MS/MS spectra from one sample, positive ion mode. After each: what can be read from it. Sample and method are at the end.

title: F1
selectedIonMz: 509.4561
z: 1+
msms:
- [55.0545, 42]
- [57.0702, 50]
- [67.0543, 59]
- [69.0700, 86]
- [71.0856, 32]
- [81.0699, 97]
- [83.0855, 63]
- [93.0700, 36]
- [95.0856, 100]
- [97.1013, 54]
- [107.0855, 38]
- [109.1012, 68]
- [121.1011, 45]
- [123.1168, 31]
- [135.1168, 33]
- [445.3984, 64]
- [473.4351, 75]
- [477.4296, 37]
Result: Composition C32H61O4+; not identified further. Class: Fatty Acyls. RT 635 s.
Assigned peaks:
m/z 477.4296 C31H57O3+
m/z 473.4351 C32H57O2+
m/z 135.1168 C10H15+
m/z 123.1168 C9H15+
m/z 109.1012 C8H13+
m/z 107.0855 C8H11+
m/z 97.1013 C7H13+
m/z 95.0856 C7H11+
m/z 93.0700 C7H9+
m/z 83.0855 C6H11+
m/z 81.0699 C6H9+
m/z 71.0856 C5H11+
m/z 69.0700 C5H9+
m/z 67.0543 C5H7+
m/z 57.0702 C4H9+
m/z 55.0545 C4H7+

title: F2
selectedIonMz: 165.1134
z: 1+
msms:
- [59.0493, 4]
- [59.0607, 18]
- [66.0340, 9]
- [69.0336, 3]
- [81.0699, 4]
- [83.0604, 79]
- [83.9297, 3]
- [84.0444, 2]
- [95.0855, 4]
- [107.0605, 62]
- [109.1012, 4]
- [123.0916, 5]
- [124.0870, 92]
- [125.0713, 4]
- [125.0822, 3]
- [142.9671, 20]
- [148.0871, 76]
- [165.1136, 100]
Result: Composition C8H13N4+; not identified further. RT 625 s.
Assigned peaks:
m/z 165.1136 C8H13N4+ precursor
m/z 148.0871 C8H10N3+
m/z 124.0870 C6H10N3+
m/z 123.0916 C7H11N2+
m/z 107.0605 C6H7N2+
m/z 83.0604 C4H7N2+
m/z 66.0340 C4H4N+
m/z 59.0607 C2H7N2+

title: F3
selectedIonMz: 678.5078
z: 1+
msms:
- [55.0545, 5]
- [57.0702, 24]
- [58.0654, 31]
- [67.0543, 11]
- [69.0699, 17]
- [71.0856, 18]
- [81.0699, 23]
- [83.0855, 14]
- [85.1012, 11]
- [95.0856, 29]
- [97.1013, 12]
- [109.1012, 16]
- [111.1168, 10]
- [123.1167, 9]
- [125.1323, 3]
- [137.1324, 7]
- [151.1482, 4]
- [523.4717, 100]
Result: C36H73NO8P+; most likely C36H72NO8P as [M+H]+. No structure assigned. RT 639 s.
Candidates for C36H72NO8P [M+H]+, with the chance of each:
CCCCCCCCCCCCCCC(=O)OCC(COP(=O)(O)OCCNC)OC(=O)CCCCCCCCCCCCCC 18%
CCCCCCCCCCCCCCC(=O)OCC(COP(=O)(O)OCCCN)OC(=O)CCCCCCCCCCCCCC 11%
CCCCCCCCCCCCCCCC(=O)OC(COC(=O)CCCCCCCCCCCCC)COP(=O)(O)OCCCN 3%
none of these 68%
Assigned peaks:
m/z 523.4717 C33H63O4+
m/z 137.1324 C10H17+
m/z 123.1167 C9H15+
m/z 111.1168 C8H15+
m/z 109.1012 C8H13+
m/z 97.1013 C7H13+
m/z 95.0856 C7H11+
m/z 85.1012 C6H13+
m/z 83.0855 C6H11+
m/z 81.0699 C6H9+
m/z 71.0856 C5H11+
m/z 69.0699 C5H9+
m/z 67.0543 C5H7+
m/z 58.0654 C3H8N+
m/z 57.0702 C4H9+
m/z 55.0545 C4H7+

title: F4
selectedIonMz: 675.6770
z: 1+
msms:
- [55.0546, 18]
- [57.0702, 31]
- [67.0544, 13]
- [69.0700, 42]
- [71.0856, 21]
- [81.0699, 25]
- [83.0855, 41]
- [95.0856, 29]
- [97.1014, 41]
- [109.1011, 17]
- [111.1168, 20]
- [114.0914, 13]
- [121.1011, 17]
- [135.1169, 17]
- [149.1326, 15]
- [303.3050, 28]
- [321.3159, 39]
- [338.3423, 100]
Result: Composition C44H87N2O2+; not identified further. RT 575 s.
Assigned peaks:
m/z 338.3423 C22H44NO+
m/z 321.3159 C22H41O+
m/z 303.3050 C22H39+
m/z 149.1326 C11H17+
m/z 135.1169 C10H15+
m/z 114.0914 C6H12NO+
m/z 111.1168 C8H15+
m/z 109.1011 C8H13+
m/z 97.1014 C7H13+
m/z 95.0856 C7H11+
m/z 83.0855 C6H11+
m/z 81.0699 C6H9+
m/z 71.0856 C5H11+
m/z 69.0700 C5H9+
m/z 67.0544 C5H7+
m/z 57.0702 C4H9+
m/z 55.0546 C4H7+

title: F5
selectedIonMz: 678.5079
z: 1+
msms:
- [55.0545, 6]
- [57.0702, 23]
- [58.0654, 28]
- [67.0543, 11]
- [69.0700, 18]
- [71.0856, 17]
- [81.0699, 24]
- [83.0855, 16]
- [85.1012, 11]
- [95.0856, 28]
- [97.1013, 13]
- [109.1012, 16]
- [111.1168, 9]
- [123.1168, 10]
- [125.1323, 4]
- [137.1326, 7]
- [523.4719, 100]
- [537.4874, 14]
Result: C36H73NO8P+; most likely C36H72NO8P as [M+H]+. No structure assigned. RT 617 s.
Candidates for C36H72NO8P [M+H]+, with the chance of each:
CCCCCCCCCCCCCCC(=O)OCC(COP(=O)(O)OCCNC)OC(=O)CCCCCCCCCCCCCC 18%
CCCCCCCCCCCCCCC(=O)OCC(COP(=O)(O)OCCCN)OC(=O)CCCCCCCCCCCCCC 11%
CCCCCCCCCCCCCCCC(=O)OC(COC(=O)CCCCCCCCCCCCC)COP(=O)(O)OCCCN 3%
none of these 68%
Assigned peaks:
m/z 537.4874 C34H65O4+
m/z 523.4719 C33H63O4+
m/z 137.1326 C10H17+
m/z 125.1323 C9H17+
m/z 123.1168 C9H15+
m/z 111.1168 C8H15+
m/z 109.1012 C8H13+
m/z 97.1013 C7H13+
m/z 95.0856 C7H11+
m/z 85.1012 C6H13+
m/z 83.0855 C6H11+
m/z 81.0699 C6H9+
m/z 71.0856 C5H11+
m/z 69.0700 C5H9+
m/z 67.0543 C5H7+
m/z 58.0654 C3H8N+
m/z 57.0702 C4H9+
m/z 55.0545 C4H7+

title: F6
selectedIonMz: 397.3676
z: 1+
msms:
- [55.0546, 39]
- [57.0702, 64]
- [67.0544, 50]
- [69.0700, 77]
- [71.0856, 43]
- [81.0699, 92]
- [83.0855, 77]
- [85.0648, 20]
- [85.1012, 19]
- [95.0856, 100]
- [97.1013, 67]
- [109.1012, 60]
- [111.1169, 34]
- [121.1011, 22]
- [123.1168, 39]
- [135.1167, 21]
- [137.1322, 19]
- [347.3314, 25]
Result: Composition C25H49O3+; not identified further. RT 594 s.
Assigned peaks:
m/z 347.3314 C24H43O+
m/z 137.1322 C10H17+
m/z 135.1167 C10H15+
m/z 123.1168 C9H15+
m/z 111.1169 C8H15+
m/z 109.1012 C8H13+
m/z 97.1013 C7H13+
m/z 95.0856 C7H11+
m/z 85.1012 C6H13+
m/z 85.0648 C5H9O+
m/z 83.0855 C6H11+
m/z 81.0699 C6H9+
m/z 71.0856 C5H11+
m/z 69.0700 C5H9+
m/z 67.0544 C5H7+
m/z 57.0702 C4H9+
m/z 55.0546 C4H7+

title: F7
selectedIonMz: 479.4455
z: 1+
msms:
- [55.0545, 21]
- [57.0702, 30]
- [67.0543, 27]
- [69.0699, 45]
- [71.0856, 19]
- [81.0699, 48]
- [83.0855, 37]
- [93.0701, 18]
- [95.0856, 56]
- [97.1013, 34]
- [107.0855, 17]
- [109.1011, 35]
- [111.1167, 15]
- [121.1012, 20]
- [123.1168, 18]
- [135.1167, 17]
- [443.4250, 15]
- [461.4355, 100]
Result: Composition C31H59O3+; not identified further. RT 640 s.
Assigned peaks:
m/z 461.4355 C31H57O2+
m/z 443.4250 C31H55O+
m/z 135.1167 C10H15+
m/z 123.1168 C9H15+
m/z 111.1167 C8H15+
m/z 109.1011 C8H13+
m/z 107.0855 C8H11+
m/z 97.1013 C7H13+
m/z 95.0856 C7H11+
m/z 93.0701 C7H9+
m/z 83.0855 C6H11+
m/z 81.0699 C6H9+
m/z 71.0856 C5H11+
m/z 69.0699 C5H9+
m/z 67.0543 C5H7+
m/z 57.0702 C4H9+
m/z 55.0545 C4H7+

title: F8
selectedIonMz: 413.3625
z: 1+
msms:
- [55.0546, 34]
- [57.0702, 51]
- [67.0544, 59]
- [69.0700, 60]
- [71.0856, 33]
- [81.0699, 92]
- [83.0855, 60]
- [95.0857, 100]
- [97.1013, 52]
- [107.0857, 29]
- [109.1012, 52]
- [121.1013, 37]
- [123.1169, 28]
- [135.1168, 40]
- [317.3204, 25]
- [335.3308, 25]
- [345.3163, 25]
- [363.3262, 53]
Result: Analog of MG 24:1; mass difference -28.0313, -C2H4. So [M+H]+ of C25H48O4. Probably C2H4 fewer (chain two carbons shorter); the site is not known. Treat the relationship as a lead only. RT 586 s.
Assigned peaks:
m/z 135.1168 C10H15+
m/z 123.1169 C9H15+
m/z 109.1012 C8H13+
m/z 107.0857 C8H11+
m/z 97.1013 C7H13+
m/z 95.0857 C7H11+
m/z 83.0855 C6H11+
m/z 81.0699 C6H9+
m/z 71.0856 C5H11+
m/z 69.0700 C5H9+
m/z 67.0544 C5H7+
m/z 57.0702 C4H9+
m/z 55.0546 C4H7+

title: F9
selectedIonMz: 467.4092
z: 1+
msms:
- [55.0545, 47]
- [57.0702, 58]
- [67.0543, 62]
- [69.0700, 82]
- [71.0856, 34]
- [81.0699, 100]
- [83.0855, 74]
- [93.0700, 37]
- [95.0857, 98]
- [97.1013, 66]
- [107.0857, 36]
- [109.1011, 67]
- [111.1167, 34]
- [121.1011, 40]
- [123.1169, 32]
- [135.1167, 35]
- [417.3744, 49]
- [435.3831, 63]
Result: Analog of MG 24:1; mass difference +26.0157, +C2H2. Ion C29H55O4+, neutral C29H54O4. The formula is firmer than the structure. RT 592 s.
Assigned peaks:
m/z 135.1167 C10H15+
m/z 123.1169 C9H15+
m/z 111.1167 C8H15+
m/z 109.1011 C8H13+
m/z 107.0857 C8H11+
m/z 97.1013 C7H13+
m/z 95.0857 C7H11+
m/z 93.0700 C7H9+
m/z 83.0855 C6H11+
m/z 81.0699 C6H9+
m/z 71.0856 C5H11+
m/z 69.0700 C5H9+
m/z 67.0543 C5H7+
m/z 57.0702 C4H9+
m/z 55.0545 C4H7+

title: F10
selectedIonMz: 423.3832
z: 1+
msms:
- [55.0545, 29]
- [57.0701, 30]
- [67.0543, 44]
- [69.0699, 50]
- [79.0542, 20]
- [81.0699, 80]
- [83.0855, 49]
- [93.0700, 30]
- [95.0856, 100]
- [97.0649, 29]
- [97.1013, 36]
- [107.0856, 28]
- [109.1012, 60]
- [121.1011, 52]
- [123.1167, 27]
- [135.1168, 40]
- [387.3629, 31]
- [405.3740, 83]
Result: Composition C27H51O3+; not identified further. RT 592 s.
Assigned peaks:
m/z 405.3740 C27H49O2+
m/z 387.3629 C27H47O+
m/z 135.1168 C10H15+
m/z 123.1167 C9H15+
m/z 109.1012 C8H13+
m/z 107.0856 C8H11+
m/z 97.1013 C7H13+
m/z 97.0649 C6H9O+
m/z 95.0856 C7H11+
m/z 93.0700 C7H9+
m/z 83.0855 C6H11+
m/z 81.0699 C6H9+
m/z 79.0542 C6H7+
m/z 69.0699 C5H9+
m/z 67.0543 C5H7+
m/z 57.0701 C4H9+
m/z 55.0545 C4H7+

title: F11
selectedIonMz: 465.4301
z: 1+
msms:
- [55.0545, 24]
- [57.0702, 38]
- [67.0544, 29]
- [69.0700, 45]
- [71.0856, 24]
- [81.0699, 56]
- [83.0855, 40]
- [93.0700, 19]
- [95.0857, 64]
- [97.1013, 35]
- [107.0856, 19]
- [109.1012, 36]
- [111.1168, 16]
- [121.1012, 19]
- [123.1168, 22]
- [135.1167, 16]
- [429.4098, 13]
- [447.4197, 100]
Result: Composition C30H57O3+; not identified further. Class: Fatty Acyls. RT 622 s.
Assigned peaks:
m/z 447.4197 C30H55O2+
m/z 429.4098 C30H53O+
m/z 135.1167 C10H15+
m/z 123.1168 C9H15+
m/z 111.1168 C8H15+
m/z 109.1012 C8H13+
m/z 107.0856 C8H11+
m/z 97.1013 C7H13+
m/z 95.0857 C7H11+
m/z 93.0700 C7H9+
m/z 83.0855 C6H11+
m/z 81.0699 C6H9+
m/z 71.0856 C5H11+
m/z 69.0700 C5H9+
m/z 67.0544 C5H7+
m/z 57.0702 C4H9+
m/z 55.0545 C4H7+

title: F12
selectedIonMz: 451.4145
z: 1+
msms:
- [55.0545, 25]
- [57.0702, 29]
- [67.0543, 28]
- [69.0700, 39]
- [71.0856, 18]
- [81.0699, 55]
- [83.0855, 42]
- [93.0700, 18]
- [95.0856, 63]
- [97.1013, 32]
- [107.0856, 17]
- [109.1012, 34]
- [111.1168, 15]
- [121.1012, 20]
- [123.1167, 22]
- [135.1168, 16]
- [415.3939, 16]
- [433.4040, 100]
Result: Composition C29H55O3+; not identified further. RT 611 s.
Assigned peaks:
m/z 433.4040 C29H53O2+
m/z 415.3939 C29H51O+
m/z 135.1168 C10H15+
m/z 123.1167 C9H15+
m/z 111.1168 C8H15+
m/z 109.1012 C8H13+
m/z 107.0856 C8H11+
m/z 97.1013 C7H13+
m/z 95.0856 C7H11+
m/z 93.0700 C7H9+
m/z 83.0855 C6H11+
m/z 81.0699 C6H9+
m/z 71.0856 C5H11+
m/z 69.0700 C5H9+
m/z 67.0543 C5H7+
m/z 57.0702 C4H9+
m/z 55.0545 C4H7+

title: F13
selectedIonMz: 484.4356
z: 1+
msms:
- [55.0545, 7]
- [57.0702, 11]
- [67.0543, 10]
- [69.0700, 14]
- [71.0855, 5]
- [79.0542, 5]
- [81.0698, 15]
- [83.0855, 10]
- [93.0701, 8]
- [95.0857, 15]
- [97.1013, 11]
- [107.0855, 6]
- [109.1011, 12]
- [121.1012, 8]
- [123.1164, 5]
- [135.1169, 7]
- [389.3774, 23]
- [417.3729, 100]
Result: Composition C29H58NO4+; not identified further. RT 620 s.
Assigned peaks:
m/z 417.3729 C28H49O2+
m/z 389.3774 C27H49O+
m/z 135.1169 C10H15+
m/z 123.1164 C9H15+
m/z 109.1011 C8H13+
m/z 107.0855 C8H11+
m/z 97.1013 C7H13+
m/z 95.0857 C7H11+
m/z 93.0701 C7H9+
m/z 83.0855 C6H11+
m/z 81.0698 C6H9+
m/z 79.0542 C6H7+
m/z 71.0855 C5H11+
m/z 69.0700 C5H9+
m/z 67.0543 C5H7+
m/z 57.0702 C4H9+
m/z 55.0545 C4H7+

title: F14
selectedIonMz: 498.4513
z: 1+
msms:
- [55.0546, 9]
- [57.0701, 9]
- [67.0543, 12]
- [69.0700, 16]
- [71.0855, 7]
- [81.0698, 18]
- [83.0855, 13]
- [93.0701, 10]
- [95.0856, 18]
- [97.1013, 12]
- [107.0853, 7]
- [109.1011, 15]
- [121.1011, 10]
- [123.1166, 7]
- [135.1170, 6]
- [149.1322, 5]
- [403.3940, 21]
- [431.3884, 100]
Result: Composition C30H60NO4+; not identified further. RT 635 s.
Assigned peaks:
m/z 431.3884 C29H51O2+
m/z 403.3940 C28H51O+
m/z 149.1322 C11H17+
m/z 135.1170 C10H15+
m/z 123.1166 C9H15+
m/z 109.1011 C8H13+
m/z 107.0853 C8H11+
m/z 97.1013 C7H13+
m/z 95.0856 C7H11+
m/z 93.0701 C7H9+
m/z 83.0855 C6H11+
m/z 81.0698 C6H9+
m/z 71.0855 C5H11+
m/z 69.0700 C5H9+
m/z 67.0543 C5H7+
m/z 57.0701 C4H9+
m/z 55.0546 C4H7+

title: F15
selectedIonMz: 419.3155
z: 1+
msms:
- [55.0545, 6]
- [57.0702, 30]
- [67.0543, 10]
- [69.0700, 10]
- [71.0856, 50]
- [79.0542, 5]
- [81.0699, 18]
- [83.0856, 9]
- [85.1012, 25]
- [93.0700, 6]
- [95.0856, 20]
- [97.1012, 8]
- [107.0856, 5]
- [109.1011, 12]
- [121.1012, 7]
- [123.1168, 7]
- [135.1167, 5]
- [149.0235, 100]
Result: Composition C26H43O4+; not identified further. RT 603 s.
Assigned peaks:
m/z 149.0235 C8H5O3+
m/z 135.1167 C10H15+
m/z 123.1168 C9H15+
m/z 109.1011 C8H13+
m/z 107.0856 C8H11+
m/z 97.1012 C7H13+
m/z 95.0856 C7H11+
m/z 93.0700 C7H9+
m/z 85.1012 C6H13+
m/z 83.0856 C6H11+
m/z 81.0699 C6H9+
m/z 79.0542 C6H7+
m/z 71.0856 C5H11+
m/z 69.0700 C5H9+
m/z 67.0543 C5H7+
m/z 57.0702 C4H9+
m/z 55.0545 C4H7+

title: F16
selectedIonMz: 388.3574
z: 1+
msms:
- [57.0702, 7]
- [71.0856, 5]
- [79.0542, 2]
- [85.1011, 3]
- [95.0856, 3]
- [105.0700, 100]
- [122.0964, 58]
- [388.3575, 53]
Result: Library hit: CCCCCCCCCCCCCCCCCC(=O)NCCc1ccccc1; C26H45NO; [M+H]+. Chain isomers are possible. RT 578 s.
Assigned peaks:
m/z 388.3575 C26H46NO+ precursor
m/z 122.0964 C8H12N+
m/z 105.0700 C8H9+
m/z 95.0856 C7H11+
m/z 85.1011 C6H13+
m/z 79.0542 C6H7+
m/z 71.0856 C5H11+
m/z 57.0702 C4H9+

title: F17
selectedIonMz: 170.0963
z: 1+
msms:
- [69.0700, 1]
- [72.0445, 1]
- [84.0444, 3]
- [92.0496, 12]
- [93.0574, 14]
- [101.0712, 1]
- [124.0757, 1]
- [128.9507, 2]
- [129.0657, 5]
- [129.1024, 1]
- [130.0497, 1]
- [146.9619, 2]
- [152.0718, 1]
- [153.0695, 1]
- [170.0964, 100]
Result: Composition C12H12N+; not identified further. Class: Benzene and substituted derivatives. RT 614 s.
Assigned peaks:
m/z 170.0964 C12H12N+ precursor
m/z 153.0695 C12H9+
m/z 93.0574 C6H7N+•
m/z 92.0496 C6H6N+

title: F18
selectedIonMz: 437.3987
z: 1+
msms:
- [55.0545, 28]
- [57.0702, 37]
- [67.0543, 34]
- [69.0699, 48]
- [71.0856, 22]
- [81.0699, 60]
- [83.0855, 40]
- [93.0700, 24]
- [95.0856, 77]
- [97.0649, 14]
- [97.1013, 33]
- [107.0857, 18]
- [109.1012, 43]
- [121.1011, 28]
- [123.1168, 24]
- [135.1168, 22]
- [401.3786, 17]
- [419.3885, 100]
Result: Composition C28H53O3+; not identified further. RT 595 s.
Assigned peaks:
m/z 419.3885 C28H51O2+
m/z 401.3786 C28H49O+
m/z 135.1168 C10H15+
m/z 123.1168 C9H15+
m/z 109.1012 C8H13+
m/z 107.0857 C8H11+
m/z 97.1013 C7H13+
m/z 97.0649 C6H9O+
m/z 95.0856 C7H11+
m/z 93.0700 C7H9+
m/z 83.0855 C6H11+
m/z 81.0699 C6H9+
m/z 71.0856 C5H11+
m/z 69.0699 C5H9+
m/z 67.0543 C5H7+
m/z 57.0702 C4H9+
m/z 55.0545 C4H7+

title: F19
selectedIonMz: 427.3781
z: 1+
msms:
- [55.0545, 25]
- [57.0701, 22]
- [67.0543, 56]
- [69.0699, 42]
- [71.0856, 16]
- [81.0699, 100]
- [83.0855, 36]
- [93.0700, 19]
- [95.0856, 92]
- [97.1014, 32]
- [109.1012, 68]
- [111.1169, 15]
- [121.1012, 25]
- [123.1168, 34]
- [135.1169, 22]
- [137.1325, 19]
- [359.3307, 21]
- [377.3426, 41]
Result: C26H51O4+; most likely C26H50O4 as [M+H]+. No structure assigned. RT 592 s.
Candidates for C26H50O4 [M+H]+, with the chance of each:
Hexacosanedioate, O=C(O)CCCCCCCCCCCCCCCCCCCCCCCCC(=O)O 46%
none of these 54%
Assigned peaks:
m/z 377.3426 C25H45O2+
m/z 359.3307 C25H43O+
m/z 137.1325 C10H17+
m/z 135.1169 C10H15+
m/z 123.1168 C9H15+
m/z 111.1169 C8H15+
m/z 109.1012 C8H13+
m/z 97.1014 C7H13+
m/z 95.0856 C7H11+
m/z 93.0700 C7H9+
m/z 83.0855 C6H11+
m/z 81.0699 C6H9+
m/z 71.0856 C5H11+
m/z 69.0699 C5H9+
m/z 67.0543 C5H7+
m/z 57.0701 C4H9+
m/z 55.0545 C4H7+

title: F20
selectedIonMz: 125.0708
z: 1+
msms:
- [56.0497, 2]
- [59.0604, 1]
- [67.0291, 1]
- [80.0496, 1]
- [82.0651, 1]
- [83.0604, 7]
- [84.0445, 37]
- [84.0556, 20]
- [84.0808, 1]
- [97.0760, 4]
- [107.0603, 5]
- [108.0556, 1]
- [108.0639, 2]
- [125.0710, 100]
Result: Composition C6H9N2O+; not identified further. RT 641 s.
Assigned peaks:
m/z 125.0710 C6H9N2O+ precursor
m/z 107.0603 C6H7N2+
m/z 97.0760 C5H9N2+
m/z 84.0445 C4H6NO+
m/z 83.0604 C4H7N2+
m/z 56.0497 C3H6N+

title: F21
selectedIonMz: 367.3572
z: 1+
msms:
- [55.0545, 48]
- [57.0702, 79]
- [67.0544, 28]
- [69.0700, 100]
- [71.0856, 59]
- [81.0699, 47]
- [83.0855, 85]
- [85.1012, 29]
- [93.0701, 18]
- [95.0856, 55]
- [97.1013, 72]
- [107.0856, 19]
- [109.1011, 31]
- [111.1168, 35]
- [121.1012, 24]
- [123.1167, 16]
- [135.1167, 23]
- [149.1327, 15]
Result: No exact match. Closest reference: 3-hydroxystearic acid, CCCCCCCCCCCCCCCC(O)CC(=O)O ([M+H-H2O]+ 283.2632), shifted by +84.0939 (+C6H12). That gives C24H47O2+. Probably C6H12 more (longer chain); the site is not known. RT 615 s.
Assigned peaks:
m/z 149.1327 C11H17+
m/z 135.1167 C10H15+
m/z 123.1167 C9H15+
m/z 111.1168 C8H15+
m/z 109.1011 C8H13+
m/z 107.0856 C8H11+
m/z 97.1013 C7H13+
m/z 95.0856 C7H11+
m/z 93.0701 C7H9+
m/z 85.1012 C6H13+
m/z 83.0855 C6H11+
m/z 81.0699 C6H9+
m/z 71.0856 C5H11+
m/z 69.0700 C5H9+
m/z 67.0544 C5H7+
m/z 57.0702 C4H9+
m/z 55.0545 C4H7+

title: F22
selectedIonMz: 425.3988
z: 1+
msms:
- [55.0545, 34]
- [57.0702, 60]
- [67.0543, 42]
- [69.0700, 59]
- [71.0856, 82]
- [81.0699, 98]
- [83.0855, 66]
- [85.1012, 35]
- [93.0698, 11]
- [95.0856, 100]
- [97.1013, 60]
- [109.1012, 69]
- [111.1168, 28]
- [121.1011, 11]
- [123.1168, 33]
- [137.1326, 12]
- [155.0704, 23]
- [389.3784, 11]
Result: C27H53O3+; most likely C27H52O3 as [M+H]+. No structure assigned. RT 609 s.
Assigned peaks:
m/z 389.3784 C27H49O+
m/z 137.1326 C10H17+
m/z 123.1168 C9H15+
m/z 111.1168 C8H15+
m/z 109.1012 C8H13+
m/z 97.1013 C7H13+
m/z 95.0856 C7H11+
m/z 93.0698 C7H9+
m/z 85.1012 C6H13+
m/z 83.0855 C6H11+
m/z 81.0699 C6H9+
m/z 71.0856 C5H11+
m/z 69.0700 C5H9+
m/z 67.0543 C5H7+
m/z 57.0702 C4H9+
m/z 55.0545 C4H7+

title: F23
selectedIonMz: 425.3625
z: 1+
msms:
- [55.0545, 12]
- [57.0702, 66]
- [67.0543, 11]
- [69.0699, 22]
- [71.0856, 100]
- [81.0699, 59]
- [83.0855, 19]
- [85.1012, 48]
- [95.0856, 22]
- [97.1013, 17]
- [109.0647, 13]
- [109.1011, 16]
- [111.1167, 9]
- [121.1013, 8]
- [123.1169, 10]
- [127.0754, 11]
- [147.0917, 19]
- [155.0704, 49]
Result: C26H49O4+; most likely C26H48O4 as [M+H]+. No structure assigned. RT 613 s.
Candidates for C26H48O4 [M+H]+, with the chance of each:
DINCH, CC(C)CCCCCCOC(=O)C1CCCCC1C(=O)OCCCCCCC(C)C 22%
CC(C)CCCCCCCCCCCCCCCOC(=O)C1CCCCC1C(=O)O 10%
none of these 68%
Assigned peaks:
m/z 155.0704 C8H11O3+
m/z 127.0754 C7H11O2+
m/z 123.1169 C9H15+
m/z 111.1167 C8H15+
m/z 109.1011 C8H13+
m/z 109.0647 C7H9O+
m/z 97.1013 C7H13+
m/z 95.0856 C7H11+
m/z 85.1012 C6H13+
m/z 83.0855 C6H11+
m/z 81.0699 C6H9+
m/z 71.0856 C5H11+
m/z 69.0699 C5H9+
m/z 67.0543 C5H7+
m/z 57.0702 C4H9+
m/z 55.0545 C4H7+

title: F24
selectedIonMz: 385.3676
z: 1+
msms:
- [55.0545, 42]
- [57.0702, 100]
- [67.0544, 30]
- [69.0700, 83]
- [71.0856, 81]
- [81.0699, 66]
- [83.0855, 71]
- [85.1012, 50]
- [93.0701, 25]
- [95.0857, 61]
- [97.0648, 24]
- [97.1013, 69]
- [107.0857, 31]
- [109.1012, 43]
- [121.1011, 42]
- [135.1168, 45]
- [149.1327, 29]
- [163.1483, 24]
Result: C24H49O3+; most likely C24H48O3 as [M+H]+. No structure assigned. RT 598 s.
Assigned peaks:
m/z 163.1483 C12H19+
m/z 149.1327 C11H17+
m/z 135.1168 C10H15+
m/z 109.1012 C8H13+
m/z 107.0857 C8H11+
m/z 97.1013 C7H13+
m/z 97.0648 C6H9O+
m/z 95.0857 C7H11+
m/z 93.0701 C7H9+
m/z 85.1012 C6H13+
m/z 83.0855 C6H11+
m/z 81.0699 C6H9+
m/z 71.0856 C5H11+
m/z 69.0700 C5H9+
m/z 67.0544 C5H7+
m/z 57.0702 C4H9+
m/z 55.0545 C4H7+

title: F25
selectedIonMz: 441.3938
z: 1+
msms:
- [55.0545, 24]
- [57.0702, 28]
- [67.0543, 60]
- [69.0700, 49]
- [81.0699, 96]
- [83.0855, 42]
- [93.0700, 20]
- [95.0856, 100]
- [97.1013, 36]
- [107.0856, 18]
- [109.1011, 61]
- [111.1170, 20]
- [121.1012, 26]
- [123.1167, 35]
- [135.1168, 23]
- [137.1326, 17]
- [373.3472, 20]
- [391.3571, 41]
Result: C27H53O4+; most likely C27H52O4 as [M+H]+. No structure assigned. RT 609 s.
Assigned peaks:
m/z 391.3571 C26H47O2+
m/z 373.3472 C26H45O+
m/z 137.1326 C10H17+
m/z 135.1168 C10H15+
m/z 123.1167 C9H15+
m/z 111.1170 C8H15+
m/z 109.1011 C8H13+
m/z 107.0856 C8H11+
m/z 97.1013 C7H13+
m/z 95.0856 C7H11+
m/z 93.0700 C7H9+
m/z 83.0855 C6H11+
m/z 81.0699 C6H9+
m/z 69.0700 C5H9+
m/z 67.0543 C5H7+
m/z 57.0702 C4H9+
m/z 55.0545 C4H7+

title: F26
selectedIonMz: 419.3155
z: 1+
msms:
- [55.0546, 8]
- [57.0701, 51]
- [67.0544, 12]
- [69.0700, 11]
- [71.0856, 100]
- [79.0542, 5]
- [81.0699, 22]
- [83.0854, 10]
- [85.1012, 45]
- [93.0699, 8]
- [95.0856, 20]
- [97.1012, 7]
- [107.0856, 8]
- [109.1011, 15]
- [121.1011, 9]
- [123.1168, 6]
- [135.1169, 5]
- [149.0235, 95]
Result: Composition C26H43O4+; not identified further. RT 580 s.
Assigned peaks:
m/z 149.0235 C8H5O3+
m/z 135.1169 C10H15+
m/z 123.1168 C9H15+
m/z 109.1011 C8H13+
m/z 107.0856 C8H11+
m/z 97.1012 C7H13+
m/z 95.0856 C7H11+
m/z 93.0699 C7H9+
m/z 85.1012 C6H13+
m/z 83.0854 C6H11+
m/z 81.0699 C6H9+
m/z 79.0542 C6H7+
m/z 71.0856 C5H11+
m/z 69.0700 C5H9+
m/z 67.0544 C5H7+
m/z 57.0701 C4H9+
m/z 55.0546 C4H7+

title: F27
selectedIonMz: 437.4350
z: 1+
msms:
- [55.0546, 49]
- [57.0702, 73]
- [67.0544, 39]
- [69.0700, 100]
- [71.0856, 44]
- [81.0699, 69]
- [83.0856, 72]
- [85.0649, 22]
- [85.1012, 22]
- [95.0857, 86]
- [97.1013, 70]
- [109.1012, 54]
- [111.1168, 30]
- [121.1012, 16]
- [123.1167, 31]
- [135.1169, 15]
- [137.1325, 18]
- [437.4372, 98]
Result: Composition C29H57O2+; not identified further. RT 645 s.
Assigned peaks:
m/z 437.4372 C29H57O2+ precursor
m/z 137.1325 C10H17+
m/z 135.1169 C10H15+
m/z 123.1167 C9H15+
m/z 111.1168 C8H15+
m/z 109.1012 C8H13+
m/z 97.1013 C7H13+
m/z 95.0857 C7H11+
m/z 85.1012 C6H13+
m/z 85.0649 C5H9O+
m/z 83.0856 C6H11+
m/z 81.0699 C6H9+
m/z 71.0856 C5H11+
m/z 69.0700 C5H9+
m/z 67.0544 C5H7+
m/z 57.0702 C4H9+
m/z 55.0546 C4H7+

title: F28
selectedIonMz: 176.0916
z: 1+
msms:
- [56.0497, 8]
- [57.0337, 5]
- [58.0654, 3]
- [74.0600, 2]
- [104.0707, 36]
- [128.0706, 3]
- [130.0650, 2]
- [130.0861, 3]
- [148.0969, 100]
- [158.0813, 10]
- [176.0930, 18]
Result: C7H14NO4+; most likely C7H13NO4 as [M+H]+. No structure assigned. Class: Carboxylic acids and derivatives. RT 611 s.
Candidates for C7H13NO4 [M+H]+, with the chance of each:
O=C1OCCC1NCC(O)CO (in silico) 6%
O=C1OCCC1NC(CO)CO (in silico) 5%
5,5-bis(hydroxymethyl)-3-methylmorpholin-2-one, CC1NC(CO)(CO)COC1=O 4%
none of these 85%
Assigned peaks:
m/z 176.0930 C7H14NO4+ precursor
m/z 158.0813 C7H12NO3+
m/z 148.0969 C6H14NO3+
m/z 104.0707 C4H10NO2+
m/z 57.0337 C3H5O+
m/z 56.0497 C3H6N+

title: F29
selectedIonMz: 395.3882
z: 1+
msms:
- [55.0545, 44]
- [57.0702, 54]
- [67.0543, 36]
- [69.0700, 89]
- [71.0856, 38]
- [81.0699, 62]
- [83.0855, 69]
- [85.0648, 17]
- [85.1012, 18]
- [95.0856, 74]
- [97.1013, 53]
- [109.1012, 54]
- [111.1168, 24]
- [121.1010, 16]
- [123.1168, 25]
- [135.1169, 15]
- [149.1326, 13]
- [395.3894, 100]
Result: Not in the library, but it fragments like FA 22:1 offset by +56.0626 = +C4H8. That gives C26H50O2 ([M+H]+). Likely change: C4H8 more (longer chain). RT 604 s.
Assigned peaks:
m/z 395.3894 C26H51O2+ precursor
m/z 149.1326 C11H17+
m/z 135.1169 C10H15+
m/z 123.1168 C9H15+
m/z 111.1168 C8H15+
m/z 109.1012 C8H13+
m/z 97.1013 C7H13+
m/z 95.0856 C7H11+
m/z 85.1012 C6H13+
m/z 85.0648 C5H9O+
m/z 83.0855 C6H11+
m/z 81.0699 C6H9+
m/z 71.0856 C5H11+
m/z 69.0700 C5H9+
m/z 67.0543 C5H7+
m/z 57.0702 C4H9+
m/z 55.0545 C4H7+

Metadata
Source given for the study: community of bacterial strains
Mass spectrometer: Q Exactive Plus
Preparation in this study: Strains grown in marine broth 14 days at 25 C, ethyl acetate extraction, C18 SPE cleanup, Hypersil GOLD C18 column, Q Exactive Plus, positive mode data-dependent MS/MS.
Extract: ethyl acetate
Setting: sponge outer cup
Medium: marine broth
Material: bacterial culture ethyl acetate extract
Method: Q Exactive Plus, C18, positive mode
Title: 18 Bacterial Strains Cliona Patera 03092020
